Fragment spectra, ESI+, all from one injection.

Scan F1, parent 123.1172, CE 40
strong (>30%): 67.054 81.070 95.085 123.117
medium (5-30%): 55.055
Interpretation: Composition C9H15+; not identified further. Confidence 1.00. RT 1445 s.
Fragment ions: m/z 123.117 C9H15+ (precursor); m/z 95.085 C7H11+ (C2H4 lost); m/z 81.070 C6H9+ (C3H6 lost); m/z 67.054 C5H7+ (C4H8 lost); m/z 55.055 C4H7+ (C5H8 lost)

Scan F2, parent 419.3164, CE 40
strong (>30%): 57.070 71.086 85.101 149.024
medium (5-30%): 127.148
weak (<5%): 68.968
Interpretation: Composition C26H43O4+; not identified further. Confidence 1.00. RT 1445 s.
Fragment ions: m/z 149.024 C8H5O3+; m/z 127.148 C9H19+; m/z 85.101 C6H13+; m/z 71.086 C5H11+; m/z 57.070 C4H9+

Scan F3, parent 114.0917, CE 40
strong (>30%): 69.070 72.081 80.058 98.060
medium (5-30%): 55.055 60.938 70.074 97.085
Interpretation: Likely formula C6H11NO ([M+H]+, ion C6H12NO+). Confidence 0.99. RT 1445 s.
Fragment ions: m/z 98.060 C5H8NO+ (CH4 lost); m/z 72.081 C4H10N+ (C2H2O lost); m/z 69.070 C5H9+ (CH3NO lost); m/z 55.055 C4H7+ (C2H5NO lost)
Structure candidates, most likely first: 0.29 Caprolactam, OC1=NCCCCC1 as [M+H]+; 0.07 beta-Homovaline, CC(C)C(N)CC(=O)O as [M+H-H2O]+; 0.64 something else

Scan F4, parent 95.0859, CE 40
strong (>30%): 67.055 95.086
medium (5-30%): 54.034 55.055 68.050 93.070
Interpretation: Composition C7H11+; not identified further. Confidence 0.99. RT 1445 s.
Fragment ions: m/z 95.086 C7H11+ (precursor); m/z 67.055 C5H7+ (C2H4 lost); m/z 55.055 C4H7+ (C3H4 lost)

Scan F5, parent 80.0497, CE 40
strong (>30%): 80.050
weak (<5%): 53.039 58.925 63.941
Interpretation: Composition C5H6N+; not identified further. Confidence 1.00. RT 1446 s.
Fragment ions: m/z 80.050 C5H6N+ (precursor); m/z 53.039 C4H5+ (HCN lost)

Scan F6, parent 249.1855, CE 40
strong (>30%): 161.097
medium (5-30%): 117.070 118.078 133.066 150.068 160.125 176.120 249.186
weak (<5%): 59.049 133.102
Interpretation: Composition C16H25O2+; not identified further. Confidence 0.98. RT 1446 s.
Fragment ions: m/z 249.186 C16H25O2+ (precursor); m/z 161.097 C11H13O+ (C5H12O lost); m/z 150.068 C9H10O2+•; m/z 133.102 C10H13+; m/z 133.066 C9H9O+; m/z 118.078 C9H10+•; m/z 117.070 C9H9+; m/z 59.049 C3H7O+

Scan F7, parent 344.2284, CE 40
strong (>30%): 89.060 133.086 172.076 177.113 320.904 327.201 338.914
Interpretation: [M+NH4]+ of C14H30O8: heptaethylene glycol, OCCOCCOCCOCCOCCOCCOCCO, or an isomer much like it. Confidence 0.92. RT 1446 s.
Fragment ions: m/z 327.201 C14H31O8+ (NH3 lost); m/z 177.113 C8H17O4+; m/z 133.086 C6H13O3+; m/z 89.060 C4H9O2+
Structure candidates for C14H30O8 [M+NH4]+, most likely first: 0.49 heptaethylene glycol, OCCOCCOCCOCCOCCOCCOCCO; 0.51 something else

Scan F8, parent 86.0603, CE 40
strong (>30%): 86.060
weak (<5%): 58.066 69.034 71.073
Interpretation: Composition C4H8NO+; not identified further. May be an in-source fragment. Confidence 1.00. RT 1447 s.
Fragment ions: m/z 86.060 C4H8NO+ (precursor); m/z 69.034 C4H5O+ (NH3 lost); m/z 58.066 C3H8N+ (CO lost)

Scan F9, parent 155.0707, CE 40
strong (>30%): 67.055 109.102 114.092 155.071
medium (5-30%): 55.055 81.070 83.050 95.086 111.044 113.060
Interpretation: Composition C8H11O3+; not identified further. Confidence 0.99. RT 1447 s.
Fragment ions: m/z 155.071 C8H11O3+ (precursor); m/z 113.060 C6H9O2+ (C2H2O lost); m/z 111.044 C6H7O2+ (C2H4O lost); m/z 83.050 C5H7O+ (C3H4O2 lost); m/z 81.070 C6H9+ (C2H2O3 lost); m/z 67.055 C5H7+ (C3H4O3 lost); m/z 55.055 C4H7+

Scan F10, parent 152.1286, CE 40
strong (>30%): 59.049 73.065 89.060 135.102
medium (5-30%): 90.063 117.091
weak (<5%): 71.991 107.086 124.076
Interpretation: Likely formula C6H14O3 ([M+NH4]+, ion C6H18NO3+). Likely class: Organooxygen compounds. Confidence 0.96. RT 1448 s.
Fragment ions: m/z 135.102 C6H15O3+ (NH3 lost); m/z 117.091 C6H13O2+ (H2O + NH3 lost); m/z 89.060 C4H9O2+ (C2H9NO lost); m/z 73.065 C4H9O+ (C2H9NO2 lost); m/z 59.049 C3H7O+ (C3H11NO2 lost)
Structure candidates for C6H14O3 [M+NH4]+, most likely first: 0.60 2-(2-Ethoxyethoxy)ethanol, CCOCCOCCO; 0.40 something else

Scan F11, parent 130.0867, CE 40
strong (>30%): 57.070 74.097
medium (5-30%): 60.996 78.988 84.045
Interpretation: Likely formula C6H11NO2 ([M+H]+, ion C6H12NO2+). Confidence 0.94. RT 1448 s.
Fragment ions: m/z 84.045 C4H6NO+ (C2H6O lost); m/z 74.097 C4H12N+ (C2O2 lost); m/z 57.070 C4H9+ (C2H3NO2 lost)
Structure candidates for C6H11NO2 [M+H]+, most likely first: 0.37 Pipecolic acid, O=C(O)C1CCCCN1; 0.04 N-(2-methylpropyl)-2-oxoacetamide, CC(C)CNC(=O)C=O; 0.59 something else

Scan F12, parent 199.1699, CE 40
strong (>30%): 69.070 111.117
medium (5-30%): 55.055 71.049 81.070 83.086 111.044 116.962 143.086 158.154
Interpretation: Composition C12H23O2+; not identified further. Confidence 1.00. RT 1448 s.
Fragment ions: m/z 111.117 C8H15+ (C4H8O2 lost); m/z 83.086 C6H11+; m/z 81.070 C6H9+; m/z 71.049 C4H7O+; m/z 69.070 C5H9+; m/z 55.055 C4H7+

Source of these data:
Mass spectrometer: Thermo Q Exactive HF-X Orbitrap
Preparation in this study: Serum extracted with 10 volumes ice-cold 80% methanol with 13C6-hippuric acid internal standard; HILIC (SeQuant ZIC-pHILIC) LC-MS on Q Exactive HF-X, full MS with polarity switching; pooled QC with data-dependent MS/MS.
Method: positive ion data-dependent MS/MS
Run type: pooled QC
Sample: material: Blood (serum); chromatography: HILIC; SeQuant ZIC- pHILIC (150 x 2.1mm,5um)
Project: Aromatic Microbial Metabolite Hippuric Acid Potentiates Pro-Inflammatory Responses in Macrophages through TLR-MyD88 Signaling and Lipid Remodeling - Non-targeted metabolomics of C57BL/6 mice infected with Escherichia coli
